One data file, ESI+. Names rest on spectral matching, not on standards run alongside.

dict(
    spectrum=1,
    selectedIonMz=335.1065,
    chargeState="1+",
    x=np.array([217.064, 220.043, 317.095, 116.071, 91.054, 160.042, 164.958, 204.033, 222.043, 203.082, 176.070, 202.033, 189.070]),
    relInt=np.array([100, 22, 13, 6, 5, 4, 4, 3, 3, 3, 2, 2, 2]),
    ann=["C8H13N2O3S+", "C11H10NO2S+", "C16H17N2O3S+", "C5H10NO2+", "C7H7+ benzyl/tropylium", "C6H10NO2S+", "", "", "", "C11H11N2O2+", "C10H10NO2+", "", ""]
)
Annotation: Level 2: Penicillin G | C16H18N2O4S | [M+H]+ | OC(Cc1ccccc1)=NC1C(=O)N2C1SC(C)(C)C2C(=O)O. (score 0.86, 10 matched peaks). Eluted at 226 s.

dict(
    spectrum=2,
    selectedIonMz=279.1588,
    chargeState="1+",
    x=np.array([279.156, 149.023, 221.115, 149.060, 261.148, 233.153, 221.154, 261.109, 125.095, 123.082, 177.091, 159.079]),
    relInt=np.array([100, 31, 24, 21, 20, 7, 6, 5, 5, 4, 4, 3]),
    ann=["precursor", "C8H5O3+", "", "C9H9O2+", "C16H21O3+", "C15H21O2+", "C14H21O2+", "", "C8H13O+", "", "C11H13O2+", "C11H11O+"]
)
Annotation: The ion is C16H23O4+. Eluted at 281 s.

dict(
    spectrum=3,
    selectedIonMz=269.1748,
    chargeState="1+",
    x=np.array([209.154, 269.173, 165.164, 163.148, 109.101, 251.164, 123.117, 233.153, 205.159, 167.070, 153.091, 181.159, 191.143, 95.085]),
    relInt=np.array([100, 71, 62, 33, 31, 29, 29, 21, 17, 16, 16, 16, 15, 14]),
    ann=["C13H21O2+", "precursor", "C12H21+", "C12H19+", "C8H13+", "C15H23O3+", "C9H15+", "C15H21O2+", "C14H21O+", "C9H11O3+", "C9H13O2+", "C12H21O+", "C13H19O+", "C7H11+"]
)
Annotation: The ion is C15H25O4+. Eluted at 292 s.

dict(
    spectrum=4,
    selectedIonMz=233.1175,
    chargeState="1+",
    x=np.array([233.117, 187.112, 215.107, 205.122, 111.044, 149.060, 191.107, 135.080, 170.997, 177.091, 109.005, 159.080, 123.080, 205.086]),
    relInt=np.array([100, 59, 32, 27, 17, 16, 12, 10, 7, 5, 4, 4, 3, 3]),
    ann=["precursor", "C13H15O+", "C14H15O2+", "C13H17O2+", "C6H7O2+", "C9H9O2+", "C12H15O2+", "C9H11O+", "", "C11H13O2+", "", "C11H11O+", "C8H11O+", "C12H13O3+"]
)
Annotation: Likely formula C14H16O3 ([M+H]+, ion C14H17O3+). Eluted at 322 s.

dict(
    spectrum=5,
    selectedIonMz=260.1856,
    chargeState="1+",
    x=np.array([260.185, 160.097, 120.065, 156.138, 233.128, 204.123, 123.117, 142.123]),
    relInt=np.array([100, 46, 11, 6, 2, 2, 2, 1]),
    ann=["precursor", "C7H14NO3+", "C4H10NO3+", "C9H18NO+", "", "C9H18NO4+", "", ""]
)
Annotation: The ion is C13H26NO4+. Eluted at 325 s.

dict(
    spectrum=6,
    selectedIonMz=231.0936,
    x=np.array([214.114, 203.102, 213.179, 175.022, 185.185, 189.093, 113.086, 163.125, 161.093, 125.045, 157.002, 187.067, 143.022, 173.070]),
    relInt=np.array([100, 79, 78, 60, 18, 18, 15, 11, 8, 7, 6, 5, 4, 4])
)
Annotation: Not annotated. Eluted at 327 s.

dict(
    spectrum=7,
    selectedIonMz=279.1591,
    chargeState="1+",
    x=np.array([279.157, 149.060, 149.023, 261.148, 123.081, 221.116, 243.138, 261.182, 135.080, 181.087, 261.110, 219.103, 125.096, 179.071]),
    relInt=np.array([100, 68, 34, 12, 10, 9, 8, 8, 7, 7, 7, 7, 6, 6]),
    ann=["precursor", "C9H9O2+", "C8H5O3+", "C16H21O3+", "C8H11O+", "", "C16H19O2+", "", "C9H11O+", "C10H13O3+", "", "", "C8H13O+", "C10H11O3+"]
)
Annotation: The ion is C16H23O4+. Eluted at 340 s.

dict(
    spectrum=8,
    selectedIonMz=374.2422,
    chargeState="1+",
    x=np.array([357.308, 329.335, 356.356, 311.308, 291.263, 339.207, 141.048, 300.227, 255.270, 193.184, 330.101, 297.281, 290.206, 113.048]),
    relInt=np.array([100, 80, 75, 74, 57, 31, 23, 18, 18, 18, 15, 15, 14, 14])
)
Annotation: No confident match or formula. Eluted at 350 s.

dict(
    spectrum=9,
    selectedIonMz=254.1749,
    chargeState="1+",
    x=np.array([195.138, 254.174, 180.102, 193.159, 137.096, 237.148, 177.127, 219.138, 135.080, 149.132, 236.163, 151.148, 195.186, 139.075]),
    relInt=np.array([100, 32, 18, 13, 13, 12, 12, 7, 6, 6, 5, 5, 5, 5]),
    ann=["C12H19O2+", "precursor", "C10H14NO2+", "C13H21O+", "C9H13O+", "C14H21O3+", "C12H17O+", "C14H19O2+", "C9H11O+", "C11H17+", "", "C11H19+", "", "C8H11O2+"]
)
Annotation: The ion is C14H24NO3+. Eluted at 377 s.

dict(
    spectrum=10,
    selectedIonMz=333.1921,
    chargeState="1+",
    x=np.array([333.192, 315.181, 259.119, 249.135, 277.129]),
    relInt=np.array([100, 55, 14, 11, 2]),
    ann=["precursor", "C17H23N4O2+", "C13H15N4O2+", "C12H17N4O2+", "C13H17N4O3+"]
)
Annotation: Likely formula C17H24N4O3 ([M+H]+, ion C17H25N4O3+). Eluted at 389 s.
Possible structures for C17H24N4O3 [M+H]+ (probability): CN(C)c1cc2c(cc1NC(=O)C(C)(C)C)n(C)c(=O)c(=O)n2C, p=0.13; CC(C)c1cnc2c(c1NC(=O)C(C)(C)C)c(=O)n(C)c(=O)n2C, p=0.07; CCCc1cnc2c(c1NC(=O)C(C)(C)C)c(=O)n(C)c(=O)n2C, p=0.05; not listed, p=0.75

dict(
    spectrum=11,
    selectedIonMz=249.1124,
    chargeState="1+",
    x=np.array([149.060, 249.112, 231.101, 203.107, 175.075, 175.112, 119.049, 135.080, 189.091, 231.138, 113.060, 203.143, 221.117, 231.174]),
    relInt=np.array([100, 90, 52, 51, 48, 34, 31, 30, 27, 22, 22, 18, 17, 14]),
    ann=["C9H9O2+", "precursor", "C14H15O3+", "C13H15O2+", "C11H11O2+", "C12H15O+", "C8H7O+", "C9H11O+", "C12H13O2+", "", "C6H9O2+", "", "C13H17O3+", ""]
)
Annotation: The ion is C14H17O4+. Eluted at 395 s.

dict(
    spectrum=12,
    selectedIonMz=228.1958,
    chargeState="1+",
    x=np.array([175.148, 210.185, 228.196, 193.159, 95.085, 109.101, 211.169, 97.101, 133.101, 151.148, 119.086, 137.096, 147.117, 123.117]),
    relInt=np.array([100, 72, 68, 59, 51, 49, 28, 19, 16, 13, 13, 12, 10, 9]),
    ann=["C13H19+", "C13H24NO+", "precursor", "C13H21O+", "C7H11+", "C8H13+", "C13H23O2+", "C7H13+", "C10H13+", "C11H19+", "C9H11+", "", "C11H15+", "C9H15+"]
)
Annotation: The ion is C13H26NO2+. Eluted at 401 s.

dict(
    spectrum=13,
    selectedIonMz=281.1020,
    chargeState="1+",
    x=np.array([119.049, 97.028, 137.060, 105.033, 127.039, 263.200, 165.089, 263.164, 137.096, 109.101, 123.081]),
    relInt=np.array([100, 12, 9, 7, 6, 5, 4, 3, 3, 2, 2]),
    ann=["C8H7O+", "C5H5O2+", "C8H9O2+", "C7H5O+", "C6H7O3+", "", "", "", "", "", ""]
)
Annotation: The ion is C14H17O6+. Eluted at 407 s.

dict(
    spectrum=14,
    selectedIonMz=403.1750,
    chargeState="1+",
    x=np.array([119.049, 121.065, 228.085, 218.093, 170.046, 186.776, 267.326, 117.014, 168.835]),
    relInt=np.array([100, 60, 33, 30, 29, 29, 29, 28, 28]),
    ann=["C8H7O+", "C8H9O+", "", "C13H14O3+•", "", "", "", "", ""]
)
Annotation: The ion is C22H27O7+. Eluted at 410 s.

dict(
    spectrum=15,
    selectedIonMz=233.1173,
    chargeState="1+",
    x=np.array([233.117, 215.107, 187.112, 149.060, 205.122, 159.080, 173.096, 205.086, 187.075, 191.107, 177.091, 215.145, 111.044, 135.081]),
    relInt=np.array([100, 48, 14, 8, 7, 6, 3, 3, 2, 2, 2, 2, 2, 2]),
    ann=["precursor", "C14H15O2+", "C13H15O+", "C9H9O2+", "C13H17O2+", "C11H11O+", "C12H13O+", "C12H13O3+", "C12H11O2+", "C12H15O2+", "", "", "", ""]
)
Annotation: The ion is C14H17O3+. Eluted at 416 s.

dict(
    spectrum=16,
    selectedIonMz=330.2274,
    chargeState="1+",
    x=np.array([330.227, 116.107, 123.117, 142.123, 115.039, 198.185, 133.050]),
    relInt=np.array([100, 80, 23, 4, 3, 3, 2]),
    ann=["precursor", "C6H14NO+", "C9H15+", "C8H16NO+", "C5H7O3+", "", ""]
)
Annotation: Likely formula C17H31NO5 ([M+H]+, ion C17H32NO5+). Eluted at 421 s.
Possible structures for C17H31NO5 [M+H]+ (probability): COCCN1C(C)(C)CC(OC(=O)CCCC(=O)O)CC1(C)C (in silico), p=0.09; COCCN1C(C)(C)CC(OC(=O)CCC(=O)OC)CC1(C)C (in silico), p=0.06; not listed, p=0.85

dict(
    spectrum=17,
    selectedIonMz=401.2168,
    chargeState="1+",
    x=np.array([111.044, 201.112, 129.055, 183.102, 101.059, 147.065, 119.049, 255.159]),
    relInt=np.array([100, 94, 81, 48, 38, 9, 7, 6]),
    ann=["C6H7O2+", "C10H17O4+", "C6H9O3+", "C10H15O3+", "C5H9O2+", "C6H11O4+", "C8H7O+", "C14H23O4+"]
)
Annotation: The ion is C20H33O8+. Likely class: Carboxylic acids and derivatives. Eluted at 423 s.

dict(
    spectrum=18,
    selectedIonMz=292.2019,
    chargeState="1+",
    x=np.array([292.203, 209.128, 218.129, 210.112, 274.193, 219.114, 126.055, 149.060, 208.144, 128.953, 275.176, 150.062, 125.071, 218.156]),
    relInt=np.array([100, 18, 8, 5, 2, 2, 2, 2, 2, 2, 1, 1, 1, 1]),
    ann=["precursor", "C11H17N2O2+", "C12H16N3O+", "", "", "C12H15N2O2+", "C6H8NO2+", "C9H9O2+", "C11H18N3O+", "", "C16H23N2O2+", "", "C6H9N2O+", ""]
)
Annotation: Likely formula C16H25N3O2 ([M+H]+, ion C16H26N3O2+). Eluted at 500 s.

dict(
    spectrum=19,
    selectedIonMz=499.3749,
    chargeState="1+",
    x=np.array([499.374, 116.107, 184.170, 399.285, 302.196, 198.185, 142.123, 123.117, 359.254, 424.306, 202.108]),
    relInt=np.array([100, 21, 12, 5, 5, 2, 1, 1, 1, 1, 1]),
    ann=["precursor", "C6H14NO+", "C11H22NO+", "C21H39N2O5+", "C15H28NO5+", "C12H24NO+", "C8H16NO+", "C9H15+", "C18H35N2O5+", "C24H42NO5+", ""]
)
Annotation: Likely formula C27H50N2O6 ([M+H]+, ion C27H51N2O6+). Eluted at 519 s.

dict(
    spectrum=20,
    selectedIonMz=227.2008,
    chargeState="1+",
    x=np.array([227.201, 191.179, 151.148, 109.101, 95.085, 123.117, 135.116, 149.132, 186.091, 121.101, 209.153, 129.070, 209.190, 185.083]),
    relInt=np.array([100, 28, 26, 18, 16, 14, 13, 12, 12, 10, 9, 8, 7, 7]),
    ann=["precursor", "C14H23+", "C11H19+", "C8H13+", "C7H11+", "C9H15+", "", "C11H17+", "", "C9H13+", "", "", "C14H25O+", ""]
)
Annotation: Likely formula C14H26O2 ([M+H]+, ion C14H27O2+). Eluted at 547 s.

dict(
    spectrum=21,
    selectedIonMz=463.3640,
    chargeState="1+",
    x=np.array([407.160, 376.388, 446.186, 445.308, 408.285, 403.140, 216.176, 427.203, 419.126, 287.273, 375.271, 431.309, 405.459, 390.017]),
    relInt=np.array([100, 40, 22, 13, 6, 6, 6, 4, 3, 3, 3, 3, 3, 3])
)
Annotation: Not annotated. Eluted at 554 s.

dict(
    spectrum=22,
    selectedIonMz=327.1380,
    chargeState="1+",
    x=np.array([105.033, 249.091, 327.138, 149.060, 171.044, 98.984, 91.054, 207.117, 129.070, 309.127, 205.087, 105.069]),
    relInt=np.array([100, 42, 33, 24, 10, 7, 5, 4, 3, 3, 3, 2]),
    ann=["C7H5O+", "C17H13O2+", "precursor", "C9H9O2+", "C11H7O2+", "", "C7H7+", "", "", "", "", ""]
)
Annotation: Likely formula C23H18O2 ([M+H]+, ion C23H19O2+). Eluted at 582 s.

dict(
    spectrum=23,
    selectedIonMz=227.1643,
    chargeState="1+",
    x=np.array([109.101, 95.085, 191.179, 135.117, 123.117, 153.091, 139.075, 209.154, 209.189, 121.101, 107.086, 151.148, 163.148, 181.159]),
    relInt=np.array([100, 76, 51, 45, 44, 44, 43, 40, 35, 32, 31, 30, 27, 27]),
    ann=["C8H13+", "C7H11+", "", "C10H15+", "C9H15+", "C9H13O2+", "C8H11O2+", "C13H21O2+", "", "C9H13+", "C8H11+", "C11H19+", "C12H19+", "C12H21O+"]
)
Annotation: Likely formula C13H22O3 ([M+H]+, ion C13H23O3+). Eluted at 608 s.

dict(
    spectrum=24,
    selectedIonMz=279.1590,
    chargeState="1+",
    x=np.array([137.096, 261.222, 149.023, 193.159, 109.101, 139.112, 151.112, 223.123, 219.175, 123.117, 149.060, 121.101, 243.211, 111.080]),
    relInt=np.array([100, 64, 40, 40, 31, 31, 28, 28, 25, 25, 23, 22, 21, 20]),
    ann=["C9H13O+", "", "C8H5O3+", "C13H21O+", "C8H13+", "C9H15O+", "C10H15O+", "", "", "C9H15+", "C9H9O2+", "C9H13+", "", "C7H11O+"]
)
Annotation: Likely formula C16H22O4 ([M+H]+, ion C16H23O4+). Eluted at 628 s.
Possible structures for C16H22O4 [M+H]+ (probability): Dibutyl phthalate, CCCCOC(=O)c1ccccc1C(=O)OCCCC, p=0.19; Diisobutyl phthalate, CC(C)COC(=O)c1ccccc1C(=O)OCC(C)C, p=0.12; not listed, p=0.69

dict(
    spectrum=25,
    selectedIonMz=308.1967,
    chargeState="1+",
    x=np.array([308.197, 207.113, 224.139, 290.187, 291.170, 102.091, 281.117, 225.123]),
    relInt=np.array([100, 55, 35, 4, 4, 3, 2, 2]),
    ann=["precursor", "C11H15N2O2+", "C11H18N3O2+", "C16H24N3O2+", "C16H23N2O3+", "C5H12NO+", "", ""]
)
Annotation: Likely formula C16H25N3O3 ([M+H]+, ion C16H26N3O3+). Eluted at 631 s.

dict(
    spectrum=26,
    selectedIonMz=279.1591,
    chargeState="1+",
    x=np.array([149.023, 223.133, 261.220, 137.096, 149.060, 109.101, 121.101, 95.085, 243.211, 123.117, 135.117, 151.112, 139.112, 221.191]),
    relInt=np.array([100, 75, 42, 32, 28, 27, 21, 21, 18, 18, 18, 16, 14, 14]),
    ann=["C8H5O3+", "C13H19O3+", "", "C9H13O+", "C9H9O2+", "C8H13+", "C9H13+", "C7H11+", "", "C9H15+", "C10H15+", "C10H15O+", "C9H15O+", ""]
)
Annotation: Likely formula C16H22O4 ([M+H]+, ion C16H23O4+). Eluted at 692 s.
Possible structures for C16H22O4 [M+H]+ (probability): Dibutyl phthalate, CCCCOC(=O)c1ccccc1C(=O)OCCCC, p=0.19; Diisobutyl phthalate, CC(C)COC(=O)c1ccccc1C(=O)OCC(C)C, p=0.12; not listed, p=0.69

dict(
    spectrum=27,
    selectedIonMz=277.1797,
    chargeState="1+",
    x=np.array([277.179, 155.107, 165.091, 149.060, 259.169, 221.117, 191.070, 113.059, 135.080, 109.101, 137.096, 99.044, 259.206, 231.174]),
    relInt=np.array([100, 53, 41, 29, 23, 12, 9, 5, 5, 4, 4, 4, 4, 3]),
    ann=["precursor", "C9H15O2+", "C10H13O2+", "C9H9O2+", "C17H23O2+", "C13H17O3+", "C11H11O3+", "C6H9O2+", "C9H11O+", "C8H13+", "C9H13O+", "C5H7O2+", "", "C16H23O+"]
)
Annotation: The ion is C17H25O3+. Eluted at 698 s.

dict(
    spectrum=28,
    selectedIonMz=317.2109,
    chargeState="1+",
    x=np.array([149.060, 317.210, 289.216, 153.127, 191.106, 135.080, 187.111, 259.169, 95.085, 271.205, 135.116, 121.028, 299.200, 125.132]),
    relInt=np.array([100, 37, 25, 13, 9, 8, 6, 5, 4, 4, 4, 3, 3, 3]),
    ann=["C9H9O2+", "precursor", "C19H29O2+", "C10H17O+", "C12H15O2+", "C9H11O+", "C13H15O+", "C17H23O2+", "C7H11+", "C19H27O+", "", "", "", ""]
)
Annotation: The ion is C20H29O3+. Eluted at 705 s.

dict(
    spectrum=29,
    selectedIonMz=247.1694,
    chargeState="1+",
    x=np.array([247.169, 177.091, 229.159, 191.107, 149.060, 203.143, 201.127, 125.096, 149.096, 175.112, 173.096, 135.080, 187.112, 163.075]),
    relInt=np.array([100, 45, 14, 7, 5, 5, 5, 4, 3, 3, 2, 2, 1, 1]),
    ann=["precursor", "C11H13O2+", "C16H21O+", "C12H15O2+", "C9H9O2+", "C14H19O+", "C14H17O+", "C8H13O+", "C10H13O+", "C12H15O+", "C12H13O+", "", "", ""]
)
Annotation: The ion is C16H23O2+. Eluted at 710 s.

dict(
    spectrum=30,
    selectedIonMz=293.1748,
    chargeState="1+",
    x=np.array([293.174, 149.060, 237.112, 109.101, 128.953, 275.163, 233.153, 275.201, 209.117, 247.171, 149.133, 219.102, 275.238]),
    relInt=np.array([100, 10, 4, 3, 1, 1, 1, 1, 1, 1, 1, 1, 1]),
    ann=["precursor", "C9H9O2+", "C13H17O4+", "C8H13+", "", "C17H23O3+", "C15H21O2+", "", "C12H17O3+", "", "C11H17+", "C13H15O3+", ""]
)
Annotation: The ion is C17H25O4+. Eluted at 713 s.

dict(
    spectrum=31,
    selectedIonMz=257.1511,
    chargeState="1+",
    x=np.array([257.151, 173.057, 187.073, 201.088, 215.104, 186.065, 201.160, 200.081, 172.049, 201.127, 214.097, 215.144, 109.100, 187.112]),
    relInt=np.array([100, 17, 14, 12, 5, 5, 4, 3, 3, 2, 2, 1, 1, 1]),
    ann=["precursor", "C9H10NaO2+", "C10H12NaO2+", "C11H14NaO2+", "C12H16NaO2+", "C10H11NaO2+•", "", "C11H13NaO2+•", "C9H9NaO2+•", "C14H17O+", "", "C15H19O+", "", "C13H15O+"]
)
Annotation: Likely formula C15H22O2 ([M+Na]+, ion C15H22NaO2+). Another ion of the same compound would help confirm this. Eluted at 720 s.

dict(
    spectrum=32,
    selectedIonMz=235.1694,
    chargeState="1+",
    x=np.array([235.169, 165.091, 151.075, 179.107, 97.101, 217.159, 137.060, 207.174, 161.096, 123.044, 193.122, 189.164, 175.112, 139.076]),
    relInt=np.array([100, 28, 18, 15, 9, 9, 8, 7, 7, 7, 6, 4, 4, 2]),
    ann=["precursor", "C10H13O2+", "C9H11O2+", "C11H15O2+", "C7H13+", "C15H21O+", "C8H9O2+", "C14H23O+", "C11H13O+", "C7H7O2+", "C12H17O2+", "C14H21+", "C12H15O+", "C8H11O2+"]
)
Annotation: Likely formula C15H22O2 ([M+H]+, ion C15H23O2+). Eluted at 727 s.

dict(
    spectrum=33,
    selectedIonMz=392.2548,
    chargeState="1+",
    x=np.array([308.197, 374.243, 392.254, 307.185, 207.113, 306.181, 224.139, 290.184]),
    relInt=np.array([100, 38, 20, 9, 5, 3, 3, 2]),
    ann=["C16H26N3O3+", "C21H32N3O3+", "precursor", "", "C11H15N2O2+", "", "", ""]
)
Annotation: Likely formula C21H33N3O4 ([M+H]+, ion C21H34N3O4+). Eluted at 735 s.
Possible structures for C21H33N3O4 [M+H]+ (probability): CC(C)(C)C(=O)Nc1cc(NC(=O)C(C)(C)C)c(O)c(NC(=O)C(C)(C)C)c1 (in silico), p=0.04; CC(C)CC(=O)Nc1cc(NC(=O)CC(C)C)c(O)c(NC(=O)CC(C)C)c1 (in silico), p=0.04; CCCCC(=O)Nc1cc(NC(=O)CCCC)c(O)c(NC(=O)CCCC)c1 (in silico), p=0.03; not listed, p=0.89

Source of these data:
Organism: Homo sapiens
Mass spectrometer: LTQ Orbitrap Velos
Treatment: mock infection (no virus)
Method: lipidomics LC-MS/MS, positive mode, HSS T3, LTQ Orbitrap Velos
Material: primary lung fibroblasts
Time: 48 h
Title: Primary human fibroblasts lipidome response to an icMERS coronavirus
